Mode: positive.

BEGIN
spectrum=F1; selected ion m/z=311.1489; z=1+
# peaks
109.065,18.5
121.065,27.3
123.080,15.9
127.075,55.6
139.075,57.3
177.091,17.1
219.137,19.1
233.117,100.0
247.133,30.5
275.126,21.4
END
Likely formula C16H22O6 ([M+H]+, ion C16H23O6+). Estimated probability 0.91. Elutes at 4.4 min.
Peak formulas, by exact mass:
109.065 C7H9O+
121.065 C8H9O+
123.080 C8H11O+
127.075 C7H11O2+
139.075 C8H11O2+
177.091 C11H13O2+
233.117 C14H17O3+
247.133 C15H19O3+

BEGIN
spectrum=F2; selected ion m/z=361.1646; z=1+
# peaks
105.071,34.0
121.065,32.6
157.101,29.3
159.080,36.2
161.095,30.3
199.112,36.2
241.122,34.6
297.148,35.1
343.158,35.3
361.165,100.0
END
Ion formula C20H25O6+; adduct and structure open. Estimated probability 1.00. Elutes at 4.4 min.
Peak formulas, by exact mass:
105.071 C8H9+
121.065 C8H9O+
157.101 C12H13+
159.080 C11H11O+
199.112 C14H15O+
297.148 C19H21O3+
361.165 precursor

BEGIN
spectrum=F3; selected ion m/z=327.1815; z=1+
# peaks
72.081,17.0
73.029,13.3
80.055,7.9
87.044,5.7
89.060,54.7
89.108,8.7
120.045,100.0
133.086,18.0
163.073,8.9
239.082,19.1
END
Likely formula C18H22N4O2 ([M+H]+, ion C18H23N4O2+). Estimated probability 0.90. Elutes at 4.4 min.
Peak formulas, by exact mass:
72.081 C4H10N+
73.029 C3H5O2+
87.044 C4H7O2+
89.108 C4H13N2+
120.045 C7H6NO+
239.082 C14H11N2O2+

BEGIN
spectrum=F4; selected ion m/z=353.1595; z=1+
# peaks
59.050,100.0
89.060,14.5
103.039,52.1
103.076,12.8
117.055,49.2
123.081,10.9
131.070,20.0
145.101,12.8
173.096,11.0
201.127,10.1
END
Likely formula C18H24O7 ([M+H]+, ion C18H25O7+). Estimated probability 0.91. Elutes at 4.4 min.
Peak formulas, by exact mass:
59.050 C3H7O+
89.060 C4H9O2+
103.039 C4H7O3+
103.076 C5H11O2+
117.055 C5H9O3+
123.081 C8H11O+
131.070 C6H11O3+
145.101 C11H13+
173.096 C12H13O+
201.127 C14H17O+

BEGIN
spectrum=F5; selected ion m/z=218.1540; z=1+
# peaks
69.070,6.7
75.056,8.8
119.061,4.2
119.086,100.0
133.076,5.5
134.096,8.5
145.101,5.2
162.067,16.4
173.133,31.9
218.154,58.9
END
Ion formula C14H20NO+; adduct and structure open. Likely class: Benzene and substituted derivatives. Estimated probability 0.99. Elutes at 4.4 min.
Peak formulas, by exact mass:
69.070 C5H9+
119.086 C9H11+
134.096 C9H12N+
145.101 C11H13+
173.133 C13H17+
218.154 precursor

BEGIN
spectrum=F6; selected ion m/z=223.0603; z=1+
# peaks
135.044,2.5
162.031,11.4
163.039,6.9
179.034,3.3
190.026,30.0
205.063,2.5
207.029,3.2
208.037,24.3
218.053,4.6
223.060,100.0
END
Likely formula C11H10O5 ([M+H]+, ion C11H11O5+). Estimated probability 0.98. Elutes at 4.4 min.
Peak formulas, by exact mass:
135.044 C8H7O2+
162.031 C9H6O3+•
163.039 C9H7O3+
179.034 C9H7O4+
190.026 C10H6O4+•
207.029 C10H7O5+
208.037 C10H8O5+•
223.060 precursor
Candidates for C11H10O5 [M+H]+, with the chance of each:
Fraxidin, COc1cc2ccc(=O)oc2c(O)c1OC 0.06
Isofraxidin, COc1cc2ccc(=O)oc2c(OC)c1O 0.05
6-hydroxy-7,8-dimethoxycoumarin, COc1c(O)cc2ccc(=O)oc2c1OC 0.03
other 0.86

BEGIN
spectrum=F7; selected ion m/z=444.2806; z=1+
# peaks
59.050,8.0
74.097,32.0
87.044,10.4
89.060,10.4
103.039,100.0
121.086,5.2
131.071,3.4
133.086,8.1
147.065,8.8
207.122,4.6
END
Ion formula C19H42NO10+; adduct and structure open. Estimated probability 0.99. Elutes at 4.4 min.
Peak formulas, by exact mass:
59.050 C3H7O+
87.044 C4H7O2+
89.060 C4H9O2+
103.039 C4H7O3+
121.086 C5H13O3+
133.086 C6H13O3+
147.065 C6H11O4+

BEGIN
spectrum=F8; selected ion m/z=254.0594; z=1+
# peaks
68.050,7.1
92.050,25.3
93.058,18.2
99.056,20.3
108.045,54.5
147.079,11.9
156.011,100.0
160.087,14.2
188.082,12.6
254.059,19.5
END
Likely formula C10H11N3O3S ([M+H]+, ion C10H12N3O3S+). Likely class: Benzene and substituted derivatives. Estimated probability 1.00. Elutes at 4.5 min.
Peak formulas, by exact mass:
68.050 C4H6N+
92.050 C6H6N+
93.058 C6H7N+•
99.056 C4H7N2O+
108.045 C6H6NO+
147.079 C8H9N3+•
156.011 C6H6NO2S+
160.087 C9H10N3+
188.082 C10H10N3O+
254.059 precursor

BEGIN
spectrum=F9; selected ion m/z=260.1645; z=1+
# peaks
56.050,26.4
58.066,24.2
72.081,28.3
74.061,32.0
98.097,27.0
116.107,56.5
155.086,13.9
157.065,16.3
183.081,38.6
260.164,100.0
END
Likely formula C16H21NO2 ([M+H]+, ion C16H22NO2+). Estimated probability 1.00. Elutes at 4.5 min.
Peak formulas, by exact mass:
56.050 C3H6N+
58.066 C3H8N+
72.081 C4H10N+
74.061 C3H8NO+
98.097 C6H12N+
116.107 C6H14NO+
155.086 C12H11+
157.065 C11H9O+
183.081 C13H11O+
260.164 precursor

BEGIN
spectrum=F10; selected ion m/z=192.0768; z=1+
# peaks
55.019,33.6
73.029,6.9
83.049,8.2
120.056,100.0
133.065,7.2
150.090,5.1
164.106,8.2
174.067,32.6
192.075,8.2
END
Likely formula C9H9N3O2 ([M+H]+, ion C9H10N3O2+). Estimated probability 0.94. Elutes at 4.5 min.
Peak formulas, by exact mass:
55.019 C3H3O+
73.029 C3H5O2+
83.049 C5H7O+
120.056 C6H6N3+
174.067 C9H8N3O+
192.075 precursor
Candidates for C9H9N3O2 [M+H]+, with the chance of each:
3-(benzotriazol-2-yl)propanoic acid, O=C(O)CCn1nc2ccccc2n1 0.18
other 0.82

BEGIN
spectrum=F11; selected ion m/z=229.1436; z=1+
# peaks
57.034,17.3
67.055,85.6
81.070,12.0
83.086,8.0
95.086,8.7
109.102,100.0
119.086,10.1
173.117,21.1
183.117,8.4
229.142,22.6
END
Likely formula C12H20O4 ([M+H]+, ion C12H21O4+). Estimated probability 0.92. Elutes at 4.5 min.
Peak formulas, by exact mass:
57.034 C3H5O+
67.055 C5H7+
81.070 C6H9+
83.086 C6H11+
95.086 C7H11+
109.102 C8H13+
119.086 C9H11+
173.117 C9H17O3+
229.142 precursor

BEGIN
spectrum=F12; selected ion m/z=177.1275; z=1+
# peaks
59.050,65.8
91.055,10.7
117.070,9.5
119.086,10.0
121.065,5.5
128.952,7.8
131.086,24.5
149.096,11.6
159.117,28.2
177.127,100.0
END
Ion formula C12H17O+; adduct and structure open. Estimated probability 0.99. Elutes at 4.5 min.
Peak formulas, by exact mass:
59.050 C3H7O+
91.055 C7H7+
117.070 C9H9+
119.086 C9H11+
121.065 C8H9O+
131.086 C10H11+
149.096 C10H13O+
159.117 C12H15+
177.127 precursor

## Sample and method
Source given for the study: environmental samples
Acquired on: Q Exactive HF
Preparation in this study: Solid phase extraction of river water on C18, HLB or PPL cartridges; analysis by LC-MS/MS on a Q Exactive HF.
Material: river water dissolved organic matter
Extract: HLB solid phase extraction
Data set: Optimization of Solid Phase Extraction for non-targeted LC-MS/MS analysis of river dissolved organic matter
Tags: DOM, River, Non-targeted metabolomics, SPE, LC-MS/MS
